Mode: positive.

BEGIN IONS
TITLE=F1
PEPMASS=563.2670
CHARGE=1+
131.0502 100 C9H7O+
563.2642 25 precursor
295.1709 15 C20H23O2+
267.1758 13 C19H23O+
132.0532 11
313.1788 10 C20H25O3+
88.0755 8
285.1894 6
83.0502 5 C5H7O+
229.1270 5
515.2635 5
277.1624 5 C13H25O6+
495.2364 4
239.1464 4
161.0961 4
103.0555 4
331.1937 3
201.1292 3
253.1611 3
229.1594 3
197.1353 3
239.1809 3
END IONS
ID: Composition C33H39O8+; not identified further. RT 7.6 min.

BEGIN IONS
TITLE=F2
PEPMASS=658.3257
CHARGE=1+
121.0658 100 C8H9O+
313.1817 47
581.2722 44 C33H41O9+
295.1706 40 C20H23O2+
267.1758 32 C19H23O+
285.1863 17 C19H25O2+
582.2759 16
161.0970 13 C11H13O+
373.2036 12
331.1914 12 C20H27O4+
277.1611 10
122.0692 10
355.1931 9
229.1603 9 C16H21O+
314.1842 9
296.1754 9
201.1288 9 C14H17O+
187.1121 8 C13H15O+
249.1658 7 C19H21+
225.1297 7
257.1926 6
229.1241 6 C15H17O2+
END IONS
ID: Composition C35H48NO11+; not identified further. RT 7.7 min.

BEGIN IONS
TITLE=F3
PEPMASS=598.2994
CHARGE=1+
131.0507 100 C9H7O+
537.2462 99 C31H37O8+
124.0406 39
538.2495 36
563.2646 35 C33H39O8+
313.1821 33
281.1919 32
373.2011 32 C22H29O5+
263.1443 22 C19H19O+
293.1553 19 C20H21O2+
299.2013 18 C20H27O2+
267.1770 17
295.1687 15 C20H23O2+
253.1973 14 C19H25+
477.2249 11 C29H33O6+
265.1600 10 C19H21O+
132.0542 10
285.1871 10 C19H25O2+
404.2187 10 C26H30NO3+
422.2332 9
239.1462 9 C10H23O6+
225.1273 9 C16H17O+
END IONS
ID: Composition C33H44NO9+; not identified further. RT 7.7 min.

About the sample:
Instrument: Maxis II q-TOF
Preparation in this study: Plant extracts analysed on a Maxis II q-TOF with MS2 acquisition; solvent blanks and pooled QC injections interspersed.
Study design: Untargeted LC-MS/MS profiling of various Euphorbia species and plant parts (stems, trunks, pools) with QC and solvent blank runs. The design compares species, with no intervention.
Run type: pooled QC
Dataset: Various plant parts
